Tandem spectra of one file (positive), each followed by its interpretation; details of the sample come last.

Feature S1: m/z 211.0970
strong (>30%): 137.060 [C8H9O2+ loss of C3H6O2]
medium (5-30%): 91.055 [C7H7+] 98.061 125.096 [C8H13O+ loss of C3H2O3] 138.064 147.044 [C9H7O2+ loss of C2H8O2] 148.076 151.076 [C9H11O2+ loss of C2H4O2] 166.087 179.071 [C10H11O3+ loss of CH4O] 194.082 211.095 [C11H15O4+ (precursor)]
weak (<5%): 111.045 [C6H7O2+] 126.055 138.092 149.060 [C9H9O2+ loss of C2H6O2] 152.071 194.118
Likely formula C11H14O4 ([M+H]+, ion C11H15O4+). Estimated probability 0.94. RT = 3.6 min.
Ranked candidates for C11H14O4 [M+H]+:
  COC(=O)CCc1ccc(O)c(OC)c1, p=14%
  other, p=86%

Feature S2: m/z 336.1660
strong (>30%): 70.066 [C4H8N+] 84.045 [C4H6NO+] 85.029 [C4H5O2+] 88.040 [C3H6NO2+] 91.055 [C7H7+] 105.019 [C3H5O4+] 107.050 [C7H7O+] 127.040 [C6H7O3+] 154.086 [C8H12NO2+] 155.071 [C8H11O3+] 318.154
medium (5-30%): 69.034 [C4H5O+] 97.029 [C5H5O2+] 122.027 137.060 [C8H9O2+] 151.076 [C9H11O2+] 165.103 272.151 [C13H22NO5+ loss of CH2O2 + H2O]
Likely formula C14H25NO8 ([M+H]+, ion C14H26NO8+). Estimated probability 0.91. RT = 3.6 min

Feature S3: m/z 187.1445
strong (>30%): 81.034 [C5H5O+] 86.097 [C5H12N+] 128.108 [C7H14NO+ loss of C2H5NO] 145.134 [C7H17N2O+ loss of C2H2O]
medium (5-30%): 60.045 [C2H6NO+] 69.034 [C4H5O+] 69.071 [C5H9+] 72.045 [C3H6NO+] 85.029 [C4H5O2+] 87.100 109.029 111.081 [C7H11O+ loss of C2H8N2O] 127.039 129.111 146.138 187.145 [C9H19N2O2+ (precursor)]
weak (<5%): 99.045 [C5H7O2+ loss of C4H12N2] 160.076
Likely formula C9H18N2O2 ([M+H]+, ion C9H19N2O2+). Class: Carboxylic acids and derivatives. Estimated probability 0.98. RT = 3.6 min.
Ranked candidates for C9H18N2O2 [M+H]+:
  N-(5-acetamidopentyl)acetamide, CC(=O)NCCCCCNC(C)=O, p=30%
  other, p=70%

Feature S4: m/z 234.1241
strong (>30%): 234.124 [C12H16N3O2+ (precursor)]
medium (5-30%): 70.066 [C4H8N+] 97.077 [C5H9N2+] 107.050 [C7H7O+] 129.103 [C6H13N2O+] 150.055 [C8H8NO2+ loss of C4H8N2] 176.071 [C10H10NO2+ loss of C2H6N2]
weak (<5%): 59.061 [C2H7N2+] 71.061 [C3H7N2+] 83.061 [C4H7N2+] 84.082 [C5H10N+] 85.077 [C4H9N2+] 110.061 [C6H8NO+] 128.071 [C6H10NO2+] 132.081 [C9H10N+] 174.077 216.066 217.099 [C12H13N2O2+ loss of NH3]
The ion is C12H16N3O2+. Estimated probability 0.94. RT = 3.5 min

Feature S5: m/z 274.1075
strong (>30%): 107.050 [C7H7O+] 150.055 [C8H8NO2+]
medium (5-30%): 70.066 [C4H8N+] 86.061 [C4H8NO+] 108.053 115.076 [C6H11O2+] 121.076 126.092 [C7H12NO+] 133.066 [C9H9O+] 151.059 154.098 168.066 [C8H10NO3+] 274.104
weak (<5%): 84.081 [C5H10N+] 156.066 [C7H10NO3+] 169.069
Likely formula C15H15NO4 ([M+H]+, ion C15H16NO4+). Estimated probability 0.97. RT = 3.6 min

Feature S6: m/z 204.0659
strong (>30%): 176.071 [C10H10NO2+ loss of CO] 204.066 [C11H10NO3+ (precursor)]
medium (5-30%): 69.034 [C4H5O+] 85.029 [C4H5O2+] 97.029 [C5H5O2+] 109.029 [C6H5O2+ loss of C5H5NO] 127.039 [C6H7O3+ loss of C5H3N] 128.050 [C9H6N+ loss of C2H4O3] 130.066 [C9H8N+ loss of C2H2O3] 149.024 [C8H5O3+ loss of C3H5N] 177.075
weak (<5%): 81.034 [C5H5O+] 159.081
The ion is C11H10NO3+. Estimated probability 1.00. RT = 3.4 min

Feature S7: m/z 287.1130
strong (>30%): 107.050 [C7H7O+]
medium (5-30%): 108.053 137.060 [C8H9O2+] 270.098
weak (<5%): 182.081
The ion is C13H19O7+. Another ion of the same compound would help confirm this. Estimated probability 0.96. RT = 3.4 min

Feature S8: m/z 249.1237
strong (>30%): 85.029 [C4H5O2+] 121.065 [C8H9O+] 130.050 [C5H8NO3+] 152.071 [C8H10NO2+ loss of C5H7NO] 249.124 [C13H17N2O3+ (precursor)]
medium (5-30%): 69.034 [C4H5O+] 81.034 [C5H5O+] 84.045 [C4H6NO+] 87.008 [C3H3O3+] 97.029 [C5H5O2+] 107.050 [C7H7O+] 120.081 [C8H10N+] 127.040 [C6H7O3+] 134.060 [C8H8NO+] 143.118 153.075 232.073 232.098 [C13H14NO3+ loss of NH3]
Best ion formula, uncertain: C13H17N2O3+. Estimated probability 0.79. RT = 3.6 min

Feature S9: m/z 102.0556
strong (>30%): 60.045 [C2H6NO+ loss of C2H2O] 85.029 [C4H5O2+ loss of NH3] 102.056 [C4H8NO2+ (precursor)]
medium (5-30%): 56.050 [C3H6N+ loss of CH2O2] 57.034 [C3H5O+ loss of CH3NO] 59.050 [C3H7O+ loss of HNCO] 74.061 [C3H8NO+ loss of CO] 74.097 84.045 [C4H6NO+ loss of H2O] 84.082 84.960 85.066 86.097 87.069
weak (<5%): 57.071 58.066 [C3H8N+ loss of CO2] 61.049 86.061
The ion is C4H8NO2+. Estimated probability 0.99. RT = 3.5 min

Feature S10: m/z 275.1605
strong (>30%): 155.118 [C8H15N2O+]
medium (5-30%): 84.045 [C4H6NO+] 84.081 [C5H10N+] 97.029 [C5H5O2+] 110.084 130.050 [C5H8NO3+] 137.060 [C8H9O2+] 138.055 [C7H8NO2+] 140.095 144.081 [C10H10N+] 147.077 [C5H11N2O3+] 156.122 159.042 [C5H7N2O4+] 170.061 210.092 212.128 230.139 [C11H20NO4+ loss of CH3NO] 258.113
Best ion formula, uncertain: C12H23N2O5+. Class: Carboxylic acids and derivatives. Estimated probability 0.65. RT = 3.4 min

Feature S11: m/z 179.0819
strong (>30%): 118.066 [C8H8N+ loss of CH3NO2] 136.076 [C8H10NO+ loss of HNCO]
medium (5-30%): 80.050 [C5H6N+ loss of C4H5NO2] 85.029 [C4H5O2+ loss of C5H6N2] 97.029 [C5H5O2+ loss of C4H6N2] 119.069 127.040 134.060 [C8H8NO+ loss of CH3NO] 134.097 137.080 145.050 147.044 162.055 [C9H8NO2+ loss of NH3] 162.092 179.082 [C9H11N2O2+ (precursor)]
weak (<5%): 69.034 [C4H5O+] 119.050 [C8H7O+ loss of CH4N2O] 137.061 [C8H9O2+ loss of CH2N2]
The ion is C9H11N2O2+. Estimated probability 0.99. RT = 3.6 min

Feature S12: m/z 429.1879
strong (>30%): 121.065 [C8H9O+] 130.050 [C5H8NO3+] 393.167 [C19H25N2O7+ loss of 2 H2O] 429.189 [C19H29N2O9+ (precursor)]
medium (5-30%): 70.066 [C4H8N+] 81.034 [C5H5O+] 84.045 [C4H6NO+] 86.061 [C4H8NO+] 97.029 [C5H5O2+] 122.069 138.092 [C8H12NO+] 194.082 [C10H12NO3+] 206.118 [C12H16NO2+] 208.061 [C10H10NO4+] 250.108 [C13H16NO4+] 345.145 [C18H21N2O5+ loss of CH8O4] 394.170 411.177 [C19H27N2O8+ loss of H2O]
Likely formula C19H28N2O9 ([M+H]+, ion C19H29N2O9+). Estimated probability 0.97. RT = 3.5 min

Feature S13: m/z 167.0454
strong (>30%): 140.035 [C6H6NO3+ loss of HCN] 167.046 [C7H7N2O3+ (precursor)]
medium (5-30%): 94.029 [C5H4NO+ loss of C2H3NO2] 141.038
weak (<5%): 104.014 112.040 [C5H6NO2+ loss of C2HNO]
Likely formula C7H6N2O3 ([M+H]+, ion C7H7N2O3+). Class: Pyridines and derivatives. Estimated probability 0.98. RT = 3.3 min.
Ranked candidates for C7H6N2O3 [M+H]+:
  2-carbamoylpyridine-4-carboxylic acid, NC(=O)c1cc(C(=O)O)ccn1, p=9%
  6-carbamoylpyridine-2-carboxylic acid, NC(=O)c1cccc(C(=O)O)n1, p=6%
  other, p=85%

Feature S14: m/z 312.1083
strong (>30%): 85.029 [C4H5O2+] 87.045 [C4H7O2+] 100.040 [C4H6NO2+] 128.035 [C5H6NO3+] 134.097 [C9H12N+] 137.060 [C8H9O2+] 146.045 [C5H8NO4+] 178.098 312.109 [C14H18NO7+ (precursor)]
medium (5-30%): 70.066 [C4H8N+] 81.034 [C5H5O+] 86.024 [C3H4NO2+] 97.029 [C5H5O2+] 107.050 [C7H7O+] 127.039 [C6H7O3+] 151.039 [C8H7O3+] 160.087 177.079 [C10H11NO2+•]
The ion is C14H18NO7+. Estimated probability 0.99. RT = 3.5 min

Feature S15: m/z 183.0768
strong (>30%): 94.066 [C6H8N+ loss of C2H3NO3] 140.071 [C7H10NO2+ loss of HNCO]
medium (5-30%): 57.034 [C3H5O+] 83.050 [C5H7O+] 85.029 [C4H5O2+ loss of C4H6N2O] 95.050 [C6H7O+ loss of C2H4N2O2] 95.069 123.045 [C7H7O2+ loss of CH4N2O] 124.076 [C7H10NO+ loss of CHNO2] 137.060 138.055 [C7H8NO2+ loss of CH3NO] 138.092 141.055 [C7H9O3+ loss of CH2N2] 141.074 165.101 166.050 [C8H8NO3+ loss of NH3] 166.086 183.077 [C8H11N2O3+ (precursor)]
Likely formula C8H10N2O3 ([M+H]+, ion C8H11N2O3+). Estimated probability 0.82. RT = 3.3 min

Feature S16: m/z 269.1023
strong (>30%): 107.050 [C7H7O+]
medium (5-30%): 72.082 108.053 137.060 [C8H9O2+]
weak (<5%): 182.118 252.087
The ion is C13H17O6+. Estimated probability 1.00. RT = 3.3 min

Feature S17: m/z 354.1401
strong (>30%): 85.029 [C4H5O2+] 87.008 [C3H3O3+] 97.029 [C5H5O2+] 105.019 [C3H5O4+] 109.029 [C6H5O2+] 127.040 [C6H7O3+] 145.050 [C6H9O4+] 231.051
medium (5-30%): 69.034 [C4H5O+] 73.029 [C3H5O2+] 81.034 [C5H5O+] 99.045 [C5H7O2+] 103.076 [C5H11O2+] 122.072 128.043 159.029 [C6H7O5+] 249.062 [C9H13O8+] 301.093 [C13H17O8+ loss of 2 H2O + NH3]
Likely formula C13H20O10 ([M+NH4]+, ion C13H24NO10+). Estimated probability 0.98. RT = 3.4 min

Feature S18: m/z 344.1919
strong (>30%): 103.076 [C5H11O2+] 165.113 [C7H17O4+]
medium (5-30%): 59.050 [C3H7O+] 70.066 85.029 [C4H5O2+] 89.060 [C4H9O2+] 107.050 [C7H7O+] 143.032 166.117 183.113
weak (<5%): 69.034 [C4H5O+]
Likely formula C13H26O9 ([M+NH4]+, ion C13H30NO9+). Class: Organooxygen compounds. Estimated probability 0.96. RT = 3.5 min.
Ranked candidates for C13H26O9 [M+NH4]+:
  COCCOCCOCCOC1OC(CO)C(O)C(O)C1O (in silico), p=16%
  other, p=84%

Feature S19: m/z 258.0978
strong (>30%): 73.066 [C4H9O+] 101.060 [C5H9O2+] 121.065 [C8H9O+] 133.033 213.071
medium (5-30%): 69.034 [C4H5O+] 70.066 [C4H8N+] 81.034 [C5H5O+] 86.061 [C4H8NO+] 100.022 107.050 [C7H7O+] 115.039 [C5H7O3+] 135.092 138.055 [C7H8NO2+] 170.082 [C8H12NO3+ loss of C3H4O3] 212.092 [C10H14NO4+ loss of CH2O2] 240.088 [C11H14NO5+ loss of H2O] 258.098 [C11H16NO6+ (precursor)]
The ion is C11H16NO6+. Estimated probability 0.99. RT = 3.4 min

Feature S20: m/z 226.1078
strong (>30%): 124.076 [C7H10NO+] 133.053 [C8H7NO+•] 142.050 [C6H8NO3+ loss of C5H8O] 148.076 [C9H10NO+ loss of C2H6O3] 176.071 [C10H10NO2+ loss of CH6O2] 208.097 [C11H14NO3+ loss of H2O] 226.108 [C11H16NO4+ (precursor)]
medium (5-30%): 58.066 [C3H8N+] 96.082 [C6H10N+] 100.113 120.081 [C8H10N+] 121.065 [C8H9O+] 123.092 139.039 [C7H7O3+ loss of C4H9NO] 162.092 [C10H12NO+ loss of CH2O2 + H2O] 177.075 197.081 [C10H13O4+ loss of CH3N] 209.129
The ion is C11H16NO4+. Estimated probability 1.00. RT = 3.5 min

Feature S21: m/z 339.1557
strong (>30%): 321.145 [C16H21N2O5+ loss of H2O] 339.156 [C16H23N2O6+ (precursor)]
medium (5-30%): 207.114 [C11H15N2O2+] 257.129 [C15H17N2O2+ loss of CH6O4] 275.140 [C15H19N2O3+ loss of CH2O2 + H2O] 293.151 [C15H21N2O4+ loss of CH2O2] 303.135 [C16H19N2O4+ loss of 2 H2O] 322.149
weak (<5%): 69.034 [C4H5O+] 85.029 [C4H5O2+] 87.008 [C3H3O3+] 105.019 [C3H5O4+] 107.050 [C7H7O+] 127.040 [C6H7O3+] 229.135 [C14H17N2O+] 247.145 [C14H19N2O2+ loss of C2H4O4] 285.125 [C16H17N2O3+ loss of 3 H2O] 304.138
The ion is C16H23N2O6+. Estimated probability 0.99. RT = 3.3 min

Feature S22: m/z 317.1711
strong (>30%): 70.066 [C4H8N+] 83.050 [C5H7O+] 84.045 [C4H6NO+] 86.097 [C5H12N+] 88.040 [C3H6NO2+] 107.050 [C7H7O+] 111.045 [C6H7O2+] 126.055 [C6H8NO2+] 129.103 [C6H13N2O+] 154.086 [C8H12NO2+] 171.113 [C8H15N2O2+] 290.125 300.108 317.173 [C14H25N2O6+ (precursor)]
medium (5-30%): 129.055 [C6H9O3+] 137.060 [C8H9O2+] 168.066 [C8H10NO3+] 272.149
The ion is C14H25N2O6+. Estimated probability 0.97. RT = 3.6 min

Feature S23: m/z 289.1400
strong (>30%): 69.071 [C5H9+] 84.045 [C4H6NO+] 129.066 [C5H9N2O2+] 130.050 [C5H8NO3+] 142.087 [C7H12NO2+] 253.119 [C12H17N2O4+ loss of 2 H2O]
medium (5-30%): 83.061 [C4H7N2+] 85.029 [C4H5O2+] 107.050 [C7H7O+] 125.060 [C7H9O2+] 126.056 [C6H8NO2+] 143.071 [C7H11O3+] 147.077 [C5H11N2O3+] 160.097 [C7H14NO3+] 244.155 271.130 [C12H19N2O5+ loss of H2O] 272.113 272.152
Likely formula C12H20N2O6 ([M+H]+, ion C12H21N2O6+). Class: Carboxylic acids and derivatives. Estimated probability 0.99. RT = 3.6 min.
Ranked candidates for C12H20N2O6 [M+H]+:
  7-[(4-amino-1-carboxy-4-oxobutyl)amino]-7-oxoheptanoic acid, NC(=O)CCC(NC(=O)CCCCCC(=O)O)C(=O)O (in silico), p=12%
  other, p=88%

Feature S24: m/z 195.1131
strong (>30%): 150.055 [C8H8NO2+ loss of C2H7N] 195.113 [C10H15N2O2+ (precursor)]
medium (5-30%): 87.045 [C4H7O2+] 109.077 [C6H9N2+ loss of C4H6O2] 177.103 [C10H13N2O+ loss of H2O] 178.050
weak (<5%): 69.034 [C4H5O+] 84.081 [C5H10N+] 94.066 [C6H8N+] 107.050 [C7H7O+ loss of C3H8N2O] 112.040 [C5H6NO2+ loss of C5H9N] 140.035 150.092 [C9H12NO+ loss of CH3NO] 151.059 161.060 178.087 [C10H12NO2+ loss of NH3] 178.106 179.054
Likely formula C10H14N2O2 ([M+H]+, ion C10H15N2O2+). Class: Carboxylic acids and derivatives. Estimated probability 0.92. RT = 3.4 min

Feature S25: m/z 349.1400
strong (>30%): 130.066 [C9H8N+] 210.092 [C14H12NO+] 331.130 [C17H19N2O5+ loss of H2O]
medium (5-30%): 69.034 [C4H5O+] 85.029 [C4H5O2+] 97.029 [C5H5O2+] 127.040 [C6H7O3+] 144.081 [C10H10N+] 145.076 [C9H9N2+] 170.061 [C11H8NO+] 179.082 [C9H11N2O2+] 187.061 [C8H11O5+] 195.092 [C13H11N2+] 218.104 [C9H16NO5+] 258.113 [C15H16NO3+ loss of C2H5NO3] 276.124 [C15H18NO4+ loss of C2H3NO2] 332.133 349.142 [C17H21N2O6+ (precursor)]
Likely formula C17H20N2O6 ([M+H]+, ion C17H21N2O6+). Estimated probability 0.92. RT = 3.4 min.
Ranked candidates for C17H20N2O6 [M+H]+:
  O=CC(O)C(O)CC(O)C1NC(C(=O)O)Cc2c1[nH]c1ccccc21 (in silico), p=12%
  other, p=88%

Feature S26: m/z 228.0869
strong (>30%): 81.034 [C5H5O+] 83.086 [C6H11+] 85.029 [C4H5O2+] 98.061 [C5H8NO+] 107.050 [C7H7O+] 109.029 [C6H5O2+] 127.040 [C6H7O3+] 140.071 [C7H10NO2+ loss of C3H4O3] 144.066 [C6H10NO3+ loss of C4H4O2] 210.077 [C10H12NO4+ loss of H2O] 228.088 [C10H14NO5+ (precursor)]
medium (5-30%): 55.055 [C4H7+] 84.082 [C5H10N+] 101.061 [C5H9O2+] 122.060 [C7H8NO+] 129.056 [C6H9O3+ loss of C4H5NO2] 182.081 [C9H12NO3+ loss of CH2O2] 210.112
The ion is C10H14NO5+. Estimated probability 0.99. RT = 3.3 min

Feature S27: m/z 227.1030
strong (>30%): 100.113 122.061 [C7H8NO+] 138.055 [C7H8NO2+ loss of C3H7NO2] 164.071 [C9H10NO2+ loss of CH5NO2] 166.051 [C8H8NO3+ loss of C2H7NO] 182.082 [C9H12NO3+ loss of CH3NO] 210.077 [C10H12NO4+ loss of NH3] 227.104 [C10H15N2O4+ (precursor)]
medium (5-30%): 80.050 [C5H6N+] 95.050 [C6H7O+] 98.061 [C5H8NO+] 114.962 126.055 [C6H8NO2+] 136.076 [C8H10NO+ loss of C2H5NO3] 138.092 [C8H12NO+ loss of C2H3NO3] 168.065 [C8H10NO3+ loss of C2H5NO] 209.094 [C10H13N2O3+ loss of H2O] 210.111
Likely formula C10H14N2O4 ([M+H]+, ion C10H15N2O4+). Estimated probability 0.78. RT = 3.4 min.
Ranked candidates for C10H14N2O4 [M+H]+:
  Porphobilinogen, NCc1[nH]cc(CCC(=O)O)c1CC(=O)O, p=14%
  other, p=86%

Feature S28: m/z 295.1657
strong (>30%): 72.082 [C4H10N+] 107.050 [C7H7O+] 172.097 [C8H14NO3+] 189.124 [C8H17N2O3+] 295.166 [C15H23N2O4+ (precursor)]
medium (5-30%): 85.029 [C4H5O2+] 86.061 [C4H8NO+] 88.076 [C4H10NO+] 100.040 [C4H6NO2+] 108.053 137.060 [C8H9O2+] 154.086 [C8H12NO2+] 171.113 [C8H15N2O2+] 183.113 [C9H15N2O2+] 184.020 190.128 240.082 278.103
Likely formula C15H22N2O4 ([M+H]+, ion C15H23N2O4+). Estimated probability 0.96. RT = 3.3 min.
Ranked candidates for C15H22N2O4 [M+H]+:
  CN(C)C1C2OCC(O2)C(NCc2ccccc2O)C1O (in silico), p=12%
  other, p=88%

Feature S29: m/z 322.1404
strong (>30%): 244.109 [C13H14N3O2+ loss of C2H6O3] 262.119 [C13H16N3O3+ loss of C2H4O2] 322.141 [C15H20N3O5+ (precursor)]
medium (5-30%): 70.066 [C4H8N+] 87.045 [C4H7O2+] 127.039 [C6H7O3+] 179.082 [C9H11N2O2+] 197.093 [C9H13N2O3+] 215.105 216.114 [C12H14N3O+] 232.109 [C12H14N3O2+ loss of C3H6O3] 233.113 245.112 258.125 [C14H16N3O2+ loss of CH2O2 + H2O] 263.123 268.109 [C15H14N3O2+ loss of 3 H2O] 286.120 [C15H16N3O3+ loss of 2 H2O] 304.130 [C15H18N3O4+ loss of H2O]
Likely formula C15H19N3O5 ([M+H]+, ion C15H20N3O5+). Estimated probability 0.82. RT = 3.6 min

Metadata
Organism or sample type: Cyrtopodium glutiniferum
Acquired on: Q Exactive Plus
Preparation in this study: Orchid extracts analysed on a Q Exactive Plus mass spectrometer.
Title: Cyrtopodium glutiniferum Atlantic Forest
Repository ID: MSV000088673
